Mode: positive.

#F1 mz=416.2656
strong (>30%): 99.0442 [C5H7O2+] 101.0598 [C5H9O2+] 175.1123 [C12H15O+] 193.1229 [C12H17O2+] 211.1332 [C12H19O3+]
medium (5-30%): 67.0546 [C5H7+] 81.0701 [C6H9+] 85.0650 [C5H9O+] 93.0701 [C7H9+] 95.0857 [C7H11+] 105.0699 [C8H9+] 107.0857 [C8H11+] 109.1015 [C8H13+] 113.0599 [C6H9O2+] 119.0858 [C9H11+] 129.0549 [C6H9O3+] 133.1016 [C10H13+] 145.1014 [C11H13+] 147.1171 [C11H15+] 149.0964 [C10H13O+] 151.1120 [C10H15O+] 212.1368
Which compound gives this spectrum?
Ion C21H38NO7+, likely [M+NH4]+ of C21H34O7; structure open. Estimated probability 0.95. Retention 4.3 min.

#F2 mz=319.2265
strong (>30%): 95.0856 [C7H11+] 107.0857 [C8H11+] 301.2165 [C20H29O2+ (loss of H2O)]
medium (5-30%): 81.0701 [C6H9+] 93.0700 [C7H9+] 105.0701 [C8H9+] 109.1014 [C8H13+] 119.0858 [C9H11+] 121.1015 [C9H13+ (loss of C11H18O3)] 131.0858 [C10H11+ (loss of C10H20O3)] 133.1015 [C10H13+ (loss of C10H18O3)] 135.1171 [C10H15+ (loss of C10H16O3)] 145.1015 [C11H13+ (loss of C9H18O3)] 147.1171 [C11H15+ (loss of C9H16O3)] 159.1169 [C12H15+ (loss of C8H16O3)] 161.1328 [C12H17+ (loss of C8H14O3)] 163.1119 [C11H15O+ (loss of C9H16O2)] 175.1120 [C12H15O+ (loss of C8H16O2)] 187.1485 [C14H19+ (loss of C6H12O3)] 283.2059 [C20H27O+ (loss of 2 H2O)] 302.2199 319.2267 [C20H31O3+ (precursor)]
Best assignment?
The ion is C20H31O3+. Estimated probability 1.00. Retention 4.3 min.

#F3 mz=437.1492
strong (>30%): 207.0921 [C14H11N2+] 235.0980 [C14H11N4+ (piece *Cc1ccc(-c2ccccc2-c2nn[nH]n2)cc1)]
medium (5-30%): 153.0701 [C12H9+] 178.0780 180.0811 [C13H10N+] 190.0655 [C14H8N+] 203.0587 [C8H12ClN2O2+ (piece *n1c(CCCC)nc(Cl)c1C(=O)O)] 206.0842 [C14H10N2+•] 208.0955 236.1017
weak (<5%): 181.0844 191.0687 191.0735 192.0686
Identity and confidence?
[M+H]+ of Losartan carboxylic acid (C22H21ClN6O2); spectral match. CCCCc1nc(Cl)c(C(=O)O)n1Cc1ccc(-c2ccccc2-c2nn[nH]n2)cc1. Compound class: Benzenoids > Benzene and substituted derivatives. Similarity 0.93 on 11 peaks. Retention 4.3 min.

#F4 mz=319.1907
strong (>30%): 165.0912 [C10H13O2+ (loss of C9H14O2)]
medium (5-30%): 81.0701 [C6H9+] 93.0700 [C7H9+] 95.0856 [C7H11+] 97.1013 [C7H13+] 125.0964 [C8H13O+ (loss of C11H14O3)] 137.0965 [C9H13O+ (loss of C10H14O3)] 149.0963 [C10H13O+ (loss of C9H14O3)] 166.0945 177.0913 [C11H13O2+ (loss of C8H14O2)] 189.0914 [C12H13O2+ (loss of C7H14O2)] 203.1072 [C13H15O2+ (loss of C6H12O2)] 255.1746 [C18H23O+ (loss of CH2O2 + H2O)] 283.1693 [C19H23O2+ (loss of 2 H2O)] 301.1800 [C19H25O3+ (loss of H2O)] 301.2164 302.1839 319.1900 [C19H27O4+ (precursor)]
weak (<5%): 107.0857 [C8H11+] 109.1013 [C8H13+] 191.1072 [C12H15O2+ (loss of C7H12O2)] 273.1489 [C17H21O3+ (loss of C2H6O)]
What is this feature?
The ion is C19H27O4+. Estimated probability 1.00. Retention 4.3 min.

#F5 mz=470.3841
strong (>30%): 381.3155 [C27H41O+ (loss of H11NO4)] 399.3261 [C27H43O2+ (loss of H9NO3)] 400.3293 417.3366 [C27H45O3+ (loss of 2 H2O + NH3)]
medium (5-30%): 81.0701 [C6H9+] 95.0856 [C7H11+] 107.0857 [C8H11+] 109.1014 [C8H13+] 119.0858 [C9H11+] 133.1015 [C10H13+] 145.1015 [C11H13+] 147.1171 [C11H15+] 159.1170 [C12H15+] 161.1325 [C12H17+] 173.1328 [C13H17+] 213.1642 [C16H21+] 227.1797 [C17H23+] 253.1953 [C19H25+] 255.2110 [C19H27+] 363.3052 382.3189 418.3401
Which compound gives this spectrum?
Ion C27H52NO5+, likely [M+NH4]+ of C27H48O5; structure open. Class: Steroids and steroid derivatives. Estimated probability 0.99. Retention 4.3 min.
Ranked candidates for C27H48O5 [M+NH4]+: 5beta-Bufol, CC(CCCC(C)(O)CO)C1CCC2C3C(O)CC4CC(O)CCC4(C)C3CC(O)C12C 0.14 | 5b-Cholestane-3a,7a,12a,24,25-pentol, CC(CCC(O)C(C)(C)O)C1CCC2C3C(O)CC4CC(O)CCC4(C)C3CC(O)C12C 0.08 | 5b-Cholestane-3a,7a,12a,23R,25-pentol, CC(CC(O)CC(C)(C)O)C1CCC2C3C(O)CC4CC(O)CCC4(C)C3CC(O)C12C 0.05 | 5beta-cholestane-3alpha,7alpha,12alpha,24,26-pentol, CC(CO)C(O)CCC(C)C1CCC2C3C(O)CC4CC(O)CCC4(C)C3CC(O)C12C 0.04 | other 0.69

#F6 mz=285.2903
strong (>30%): 86.0965 [C5H12N+ (loss of C12H25NO)] 240.2321 [C15H30NO+ (loss of C2H7N)] 285.2902 [C17H37N2O+ (precursor)]
medium (5-30%): 69.0702 [C5H9+] 71.0859 [C5H11+] 81.0700 [C6H9+] 83.0857 [C6H11+] 95.0856 [C7H11+ (loss of C10H26N2O)] 99.0805 [C6H11O+ (loss of C11H26N2)] 103.1232 [C5H15N2+ (loss of C12H22O)] 107.0858 [C8H11+ (loss of C9H26N2O)] 109.1014 [C8H13+ (loss of C9H24N2O)] 119.0858 [C9H11+ (loss of C8H26N2O)] 121.1013 [C9H13+ (loss of C8H24N2O)] 123.1170 [C9H15+ (loss of C8H22N2O)] 128.1074 [C7H14NO+ (loss of C10H23N)] 133.1014 [C10H13+ (loss of C7H24N2O)] 153.0912 170.1179 188.1285 251.2011 268.2635 [C17H34NO+ (loss of NH3)]
What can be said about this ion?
Ion C17H37N2O+, likely [M+H]+ of C17H36N2O; structure open. Estimated probability 0.84. Retention 4.4 min.
Ranked candidates for C17H36N2O [M+H]+: N-(5-aminopentyl)dodecanamide, CCCCCCCCCCCC(=O)NCCCCCN (in silico) 0.13 | N-(3-aminopropyl)tetradecanamide, CCCCCCCCCCCCCC(=O)NCCCN 0.03 | other 0.84

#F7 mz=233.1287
strong (>30%): 233.1287 [C13H17N2O2+ (precursor)]
medium (5-30%): 191.1183 [C11H15N2O+ (loss of C2H2O)] 192.1024 [C11H14NO2+ (loss of C2H3N)]
weak (<5%): 119.0858 150.0916 [C9H12NO+ (loss of C4H5NO)] 162.0787 163.0867 [C9H11N2O+ (loss of C4H6O)] 163.1232 [C10H15N2+ (loss of C3H2O2)] 164.1071 [C10H14NO+ (loss of C3H3NO)] 173.1077 [C11H13N2+ (loss of C2H4O2)] 174.0916 [C11H12NO+ (loss of C2H5NO)] 175.0869 175.0949 190.1105 [C11H14N2O+•] 192.1215 193.1058 205.1333 215.1183 [C13H15N2O+ (loss of H2O)] 218.1053
Annotation?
The ion is C13H17N2O2+. Estimated probability 1.00. Retention 4.4 min.

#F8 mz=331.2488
strong (>30%): 125.0964 [C8H13O+] 149.0600 [C9H9O2+ (loss of C9H26O3)] 165.0548 189.1125 [C9H17O4+ (loss of C9H18O)] 277.2164 [C18H29O2+ (loss of 3 H2O)]
medium (5-30%): 67.0546 [C5H7+] 81.0701 [C6H9+] 83.0857 [C6H11+] 93.0700 [C7H9+] 95.0856 [C7H11+] 97.1013 [C7H13+] 99.0804 [C6H11O+] 107.0856 [C8H11+] 121.0286 [C7H5O2+] 121.1013 [C9H13+] 133.1015 [C10H13+ (loss of C8H22O5)] 135.1169 [C10H15+ (loss of C8H20O5)] 143.1069 [C8H15O2+ (loss of C10H20O3)] 153.0915 [C9H13O2+ (loss of C9H22O3)] 171.1018 [C9H15O3+ (loss of C9H20O2)] 278.2202 295.2266 [C18H31O3+ (loss of 2 H2O)]
What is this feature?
Ion C18H35O5+, likely [M+H]+ of C18H34O5; structure open. Estimated probability 0.97. Retention 4.4 min.

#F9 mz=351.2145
strong (>30%): 351.2146 [C18H32NaO5+ (precursor)]
weak (<5%): 57.0704 [C4H9+] 67.0547 [C5H7+] 69.0704 [C5H9+] 81.0701 [C6H9+] 83.0857 [C6H11+] 93.0699 [C7H9+] 95.0856 [C7H11+] 97.0650 [C6H9O+] 97.1013 [C7H13+] 107.0858 [C8H11+] 109.1013 [C8H13+] 119.0858 [C9H11+] 121.1014 [C9H13+] 133.1016 [C10H13+] 135.0807 [C9H11O+] 137.0966 [C9H13O+] 141.0915 [C8H13O2+] 145.1018 [C11H13+] 151.1482 [C11H19+] 163.0757 [C10H11O2+ (loss of C8H21NaO3)] 279.2325
Best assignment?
Ion C18H32NaO5+, likely [M+Na]+ of C18H32O5; structure open. Estimated probability 0.91. Retention 4.5 min.

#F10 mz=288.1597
strong (>30%): 135.0444 [C8H7O2+ methylenedioxybenzyl or methoxybenzoyl] 288.1597 [C17H22NO3+ (precursor)]
medium (5-30%): 86.0966 [C5H12N+ (piece *N1CCCCC1)] 138.0917 [C8H12NO+ (piece *C=CC(=O)N1CCCCC1)]
weak (<5%): 69.0702 [C5H9+] 84.0810 [C5H10N+ tetrahydropyridinium (piperidine type)] 87.0999 88.0760 90.9768 98.0965 [C6H12N+ (loss of C11H10O3)] 106.0864 112.0759 [C6H10NO+ (piece *C(=O)N1CCCCC1)] 131.0498 [C9H7O+ (loss of C8H15NO2)] 136.0479 153.1151 161.0599 [C10H9O2+ (loss of C7H13NO)] 203.0710 [C12H11O3+ (piece *C(=O)C=CCCc1ccc2c(c1)OCO2)]
Identity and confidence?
Neutral formula C17H21NO3 ([M+H]+); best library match Piperanine, SMILES O=C(C=CCCc1ccc2c(c1)OCO2)N1CCCCC1. Retention 4.6 min.

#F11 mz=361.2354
strong (>30%): 139.0370 [C5H8NaO3+] 361.2354 [C20H34NaO4+ (precursor)]
medium (5-30%): 163.0755 [C10H11O2+ (loss of C10H23NaO2)] 245.1875 [C15H26NaO+ (loss of C5H8O3)]
weak (<5%): 67.0547 [C5H7+] 69.0703 [C5H9+] 71.0495 [C4H7O+] 83.0858 [C6H11+] 90.9767 91.8917 93.0700 [C7H9+] 95.0856 [C7H11+] 97.0649 [C6H9O+] 99.0441 [C5H7O2+] 107.0856 [C8H11+] 109.1015 [C8H13+] 113.0599 [C6H9O2+] 121.1014 [C9H13+] 123.0807 [C8H11O+] 135.1172 [C10H15+] 140.0403 343.2259 [C20H32NaO3+ (loss of H2O)]
What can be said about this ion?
Ion C20H34NaO4+, likely [M+Na]+ of C20H34O4; structure open. Estimated probability 0.97. Retention 4.6 min.

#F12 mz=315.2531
strong (>30%): 81.0701 [C6H9+] 95.0856 [C7H11+] 109.1014 [C8H13+] 261.2216 [C18H29O+ (loss of 3 H2O)] 279.2321 [C18H31O2+ (loss of 2 H2O)]
medium (5-30%): 67.0546 [C5H7+] 69.0702 [C5H9+] 79.0545 [C6H7+] 83.0857 [C6H11+] 93.0700 [C7H9+] 97.1013 [C7H13+] 107.0857 [C8H11+] 121.1015 [C9H13+ (loss of C9H22O4)] 123.1171 [C9H15+ (loss of C9H20O4)] 133.1015 [C10H13+ (loss of C8H22O4)] 135.1172 [C10H15+ (loss of C8H20O4)] 137.1329 [C10H17+ (loss of C8H18O4)] 147.1171 [C11H15+ (loss of C7H20O4)] 161.1326 [C12H17+ (loss of C6H18O4)] 243.2110 [C18H27+ (loss of H8O4)] 280.2355 297.2426 [C18H33O3+ (loss of H2O)]
What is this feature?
Ion C18H35O4+, likely [M+H]+ of C18H34O4; structure open. Estimated probability 0.80. Retention 4.6 min.
Ranked candidates for C18H34O4 [M+H]+: 18-hydroxy-(9,10)-epoxy-octadecanoate, O=C(O)CCCCCCCC1OC1CCCCCCCCO 0.10 | other 0.90

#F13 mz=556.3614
strong (>30%): 136.0760 [C8H10NO+] 165.0548 [C9H9O3+] 182.0816 [C9H12NO3+]
medium (5-30%): 81.0701 [C6H9+] 95.0856 [C7H11+] 107.0856 [C8H11+] 109.1013 [C8H13+] 119.0858 [C9H11+] 121.1015 [C9H13+] 133.1016 [C10H13+] 135.1172 [C10H15+] 145.1014 [C11H13+] 159.1171 [C12H15+] 161.1326 [C12H17+] 166.0582 183.0850 211.1483 [C16H19+] 215.1798 [C16H23+] 229.1589 [C16H21O+] 321.2578 [C24H33+] 339.2684 [C24H35O+] 520.3436 [C33H46NO4+ (loss of 2 H2O)]
Annotation?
Tyr-DCA, CC(CCC(=O)NC(Cc1ccc(O)cc1)C(=O)O)C1CCC2C3CCC4CC(O)CCC4(C)C3CC(O)C12C or a close isomer (C33H49NO6, [M+H]+). Class: Steroids and steroid derivatives. Estimated probability 0.97. Retention 4.6 min.
Ranked candidates for C33H49NO6 [M+H]+: Tyr-DCA, CC(CCC(=O)NC(Cc1ccc(O)cc1)C(=O)O)C1CCC2C3CCC4CC(O)CCC4(C)C3CC(O)C12C 0.43 | Tyr-CDCA, CC(CCC(=O)NC(Cc1ccc(O)cc1)C(=O)O)C1CCC2C3C(O)CC4CC(O)CCC4(C)C3CCC12C 0.08 | other 0.49

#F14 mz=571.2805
strong (>30%): 201.0551 [C12H9O3+] 286.1440 [C17H20NO3+]
medium (5-30%): 135.0443 [C8H7O2+] 202.0585 287.1474
weak (<5%): 112.0759
What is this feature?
The ion is C34H39N2O6+. Class: Benzodioxoles. Estimated probability 1.00. Retention 4.6 min.

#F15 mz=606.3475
strong (>30%): 125.0965 [C8H13O+] 213.1124 [C11H17O4+] 227.1280 [C12H19O4+]
medium (5-30%): 55.0548 [C4H7+] 83.0858 [C6H11+] 89.0597 [C4H9O2+] 91.8919 97.1014 [C7H13+] 111.0808 [C7H11O+] 133.0863 [C6H13O3+] 157.0863 [C8H13O3+] 171.1019 [C9H15O3+] 175.0971 [C8H15O4+] 180.1021 [C10H14NO2+] 189.1127 [C9H17O4+] 194.1183 [C11H16NO2+] 241.1436 [C13H21O4+] 245.1391 [C12H21O5+] 303.1705 317.1873 383.2068 [C20H31O7+] 401.2176 [C20H33O8+]
Identity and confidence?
The ion is C29H52NO12+. Class: Glycerolipids. Estimated probability 0.98. Retention 4.7 min.

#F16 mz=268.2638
strong (>30%): 69.0702 [C5H9+ (loss of C12H25NO)] 83.0857 [C6H11+ (loss of C11H23NO)] 226.2532 [C15H32N+ (loss of C2H2O)] 268.2637 [C17H34NO+ (precursor)]
medium (5-30%): 55.0548 [C4H7+] 57.0704 [C4H9+] 60.0449 [C2H6NO+] 71.0859 [C5H11+ (loss of C12H23NO)] 72.0448 [C3H6NO+ (loss of C14H28)] 73.0399 81.0702 [C6H9+ (loss of C11H25NO)] 95.0856 [C7H11+ (loss of C10H23NO)] 97.1014 [C7H13+ (loss of C10H21NO)] 109.1014 [C8H13+ (loss of C9H21NO)] 111.1170 [C8H15+ (loss of C9H19NO)] 121.1016 [C9H13+ (loss of C8H21NO)] 123.1170 [C9H15+ (loss of C8H19NO)] 184.1700 [C11H22NO+ (loss of C6H12)] 212.2013 [C13H26NO+ (loss of C4H8)] 227.2570 251.2011
weak (<5%): 93.0700 [C7H9+ (loss of C10H25NO)]
Best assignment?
The ion is C17H34NO+. Estimated probability 1.00. Retention 4.7 min.

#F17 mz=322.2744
strong (>30%): 62.0605 [C2H8NO+] 199.1698 [C12H23O2+ (loss of C8H13N)]
medium (5-30%): 67.0546 [C5H7+] 81.0701 [C6H9+] 93.0700 [C7H9+] 95.0856 [C7H11+] 107.0857 [C8H11+] 121.1015 [C9H13+] 322.2746 [C20H36NO2+ (precursor)]
weak (<5%): 63.0639 79.0545 109.1014 [C8H13+] 123.1170 133.1016 135.1172 145.1015 149.1328 163.1483 177.1643 200.1730 243.2110 [C18H27+ (loss of C2H9NO2)] 261.2215 [C18H29O+ (loss of C2H7NO)]
What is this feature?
Ion C20H36NO2+, likely [M+H]+ of C20H35NO2; structure open. Class: Organonitrogen compounds. Estimated probability 0.93. Retention 4.8 min.

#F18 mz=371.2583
strong (>30%): 145.1015 [C11H13+] 147.1171 [C11H15+] 268.2637 325.2527 [C23H33O+ (loss of CH2O2)] 326.2557 371.2587 [C24H35O3+ (precursor)]
medium (5-30%): 81.0701 [C6H9+] 90.9767 95.0856 [C7H11+] 105.0701 [C8H9+] 107.0858 [C8H11+] 109.1014 [C8H13+] 119.0857 [C9H11+] 133.1016 [C10H13+] 148.1205 159.1169 [C12H15+] 161.1328 [C12H17+] 199.1484 [C15H19+ (loss of C9H16O3)] 211.1483 [C16H19+ (loss of C8H16O3)] 307.2418 [C23H31+ (loss of CH2O2 + H2O)] 335.2382 [C24H31O+ (loss of 2 H2O)] 353.2487 [C24H33O2+ (loss of H2O)]
What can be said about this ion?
The ion is C24H35O3+. Class: Steroids and steroid derivatives. Estimated probability 1.00. Retention 4.8 min.
Ranked candidates for C24H36O4 [M+H-H2O]+: 3,12-Diketocholanic acid, CC(CCC(=O)O)C1CCC2C3CCC4CC(=O)CCC4(C)C3CC(=O)C12C 0.42 | other 0.58

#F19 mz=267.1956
strong (>30%): 55.0547 [C4H7+] 57.0704 [C4H9+] 60.0448 69.0702 [C5H9+ (loss of C11H18O3)] 71.0859 [C5H11+ (loss of C11H16O3)] 73.0399 81.0701 [C6H9+ (loss of C10H18O3)] 83.0857 [C6H11+ (loss of C10H16O3)] 93.0700 [C7H9+ (loss of C9H18O3)] 95.0856 [C7H11+ (loss of C9H16O3)] 97.1013 [C7H13+ (loss of C9H14O3)] 107.0856 [C8H11+ (loss of C8H16O3)] 109.1014 [C8H13+ (loss of C8H14O3)] 111.1170 [C8H15+ (loss of C8H12O3)] 119.0858 [C9H11+ (loss of C7H16O3)] 121.1014 [C9H13+ (loss of C7H14O3)] 133.1013 [C10H13+ (loss of C6H14O3)] 135.1172 [C10H15+ (loss of C6H12O3)] 147.1171 [C11H15+ (loss of C5H12O3)] 209.1175 [C12H17O3+ (loss of C4H10)] 226.2531 249.1851 [C16H25O2+ (loss of H2O)]
What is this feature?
The ion is C16H27O3+. Estimated probability 0.99. Retention 4.9 min.

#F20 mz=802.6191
strong (>30%): 357.2792 [C24H37O2+]
medium (5-30%): 215.1797 [C16H23+] 339.2686 [C24H35O+] 358.2824 375.2897 [C24H39O3+]
weak (<5%): 81.0701 121.1015 135.1172 [C10H15+] 147.1172 149.1327 161.1327 163.1484 175.1485 189.1642 195.1385 [C12H19O2+] 221.1539 229.1952 243.2110 [C18H27+] 321.2578 [C24H33+] 340.2722 410.3269 [C24H44NO4+] 411.2513
Best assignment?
The ion is C48H84NO8+. This ion alone may not settle the call. Estimated probability 0.97. Retention 5.0 min.

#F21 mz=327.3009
strong (>30%): 86.0966 [C5H12N+] 128.1073 [C7H14NO+ (loss of C12H25NO)] 145.1339 [C7H17N2O+ (loss of C12H22O)] 327.3012 [C19H39N2O2+ (precursor)]
medium (5-30%): 62.0606 [C2H8NO+] 69.0704 [C5H9+] 95.0859 [C7H11+] 109.1015 [C8H13+] 139.1123 [C9H15O+ (loss of C10H24N2O)] 146.1373 149.0599 197.1173 268.2640 [C17H34NO+ (loss of C2H5NO)] 293.2113
weak (<5%): 67.0547 71.0860 [C5H11+] 81.0339 [C5H5O+] 98.9845 125.0965 [C8H13O+] 133.1014 264.8737 285.2909
What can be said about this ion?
Ion C19H39N2O2+, likely [M+H]+ of C19H38N2O2; structure open. Class: Carboximidic acids and derivatives. Estimated probability 0.95. Retention 5.1 min.
Ranked candidates for C19H38N2O2 [M+H]+: CCCCCCCCCCCC(=O)NCCCCCNC(C)=O (in silico) 0.20 | other 0.80

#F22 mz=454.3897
strong (>30%): 383.3311 [C27H43O+ (loss of H9NO3)] 384.3348 401.3417 [C27H45O2+ (loss of 2 H2O + NH3)]
medium (5-30%): 69.0703 [C5H9+] 81.0701 [C6H9+] 95.0857 [C7H11+] 109.1014 [C8H13+] 119.0858 [C9H11+] 121.1014 [C9H13+] 135.1171 [C10H15+] 145.1015 [C11H13+] 147.1172 [C11H15+] 159.1169 [C12H15+] 171.1168 [C13H15+] 199.1486 [C15H19+] 199.1694 [C12H23O2+] 201.1643 [C15H21+] 213.1641 [C16H21+] 227.1797 [C17H23+] 253.1954 255.2112 402.3459
What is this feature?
5beta-cholestane-3alpha,7alpha,12alpha,26-tetrol, CC(CO)CCCC(C)C1CCC2C3C(O)CC4CC(O)CCC4(C)C3CC(O)C12C or a close isomer (C27H48O4, [M+NH4]+). Class: Steroids and steroid derivatives. Estimated probability 0.91. Retention 5.2 min.
Ranked candidates for C27H48O4 [M+NH4]+: 5beta-cholestane-3alpha,7alpha,12alpha,26-tetrol, CC(CO)CCCC(C)C1CCC2C3C(O)CC4CC(O)CCC4(C)C3CC(O)C12C 0.41 | 5beta-Cholestane-3alpha,7alpha,12alpha,23-tetrol, CC(C)CC(O)CC(C)C1CCC2C3C(O)CC4CC(O)CCC4(C)C3CC(O)C12C 0.05 | Cholestane-3,7,12,25-tetrol, CC(CCCC(C)(C)O)C1CCC2C3C(O)CC4CC(O)CCC4(C)C3CC(O)C12C 0.04 | 5alpha-Cholestane-3alpha,7alpha,16alpha,26-tetrol, CC(CO)CCCC(C)C1C(O)CC2C3C(O)CC4CC(O)CCC4(C)C3CCC21C 0.04 | 5beta-cholestane-3alpha,7alpha,12alpha,24-tetrol, CC(C)C(O)CCC(C)C1CCC2C3C(O)CC4CC(O)CCC4(C)C3CC(O)C12C 0.03 | other 0.43

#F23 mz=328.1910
strong (>30%): 131.0495 [C9H7O+ (loss of C11H19NO2)] 161.0598 [C10H9O2+ (loss of C10H17NO)] 328.1910 [C20H26NO3+ (precursor)]
medium (5-30%): 57.0704 [C4H9+] 68.0624 72.0810 [C4H10N+] 81.0701 [C6H9+] 90.9767 103.0545 [C8H7+] 107.0859 [C8H11+] 132.0531 135.0444 [C8H7O2+ (loss of C12H19NO)] 135.1173 [C10H15+ (loss of C10H11NO3)] 162.0632 167.1308 187.0756 [C12H11O2+ (loss of C8H15NO)] 208.8832 220.9351 227.1073 [C15H15O2+ (loss of C5H11NO)] 229.1225 [C15H17O2+ (loss of C5H9NO)] 264.8730 293.2118
Best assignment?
The ion is C20H26NO3+. Estimated probability 1.00. Retention 5.2 min.

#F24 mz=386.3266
strong (>30%): 85.0286 [C4H5O2+] 386.3271 [C22H44NO4+ (precursor)]
medium (5-30%): 60.0813 [C3H10N+] 84.0809 [C5H10N+] 95.0857 [C7H11+] 327.2538 [C19H35O4+ (loss of C3H9N)]
weak (<5%): 57.0704 62.0605 71.0860 [C5H11+] 81.0701 86.0320 89.0600 91.8904 97.1011 99.0807 107.0856 109.1015 113.1120 149.1328 318.2094 324.2904 [C20H38NO2+ (loss of C2H6O2)] 329.3118
What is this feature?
Level 3: CAR 15:0 | C22H43NO4 | [M+H]+. The spectrum gives chain length, not branching or attachment site. Retention 5.3 min.

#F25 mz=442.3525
strong (>30%): 85.0286 [C4H5O2+] 165.0912 [C10H13O2+] 442.3531 [C25H48NO5+ (precursor)]
medium (5-30%): 60.0812 [C3H10N+] 69.0702 [C5H9+] 81.0701 [C6H9+] 86.0319 95.0857 [C7H11+] 109.1014 [C8H13+] 119.0857 [C9H11+] 121.1015 [C9H13+] 145.0498 [C6H9O4+] 149.0964 [C10H13O+] 151.0757 [C9H11O2+] 189.1278 [C13H17O+] 191.1073 [C12H15O2+]
weak (<5%): 83.0857 [C6H11+] 90.9767 91.8907 103.0393 [C4H7O3+] 107.0857 [C8H11+] 133.1015 [C10H13+]
Which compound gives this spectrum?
Level 3: CAR 18:1;O | C25H47NO5 | [M+H]+. Retention 5.3 min.

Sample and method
Source: Homo sapiens
MS platform: Q Exactive
Study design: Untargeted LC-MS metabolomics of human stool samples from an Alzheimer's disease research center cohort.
Sample metadata: material: stool
Title: U19 Stanford ADRC Samples
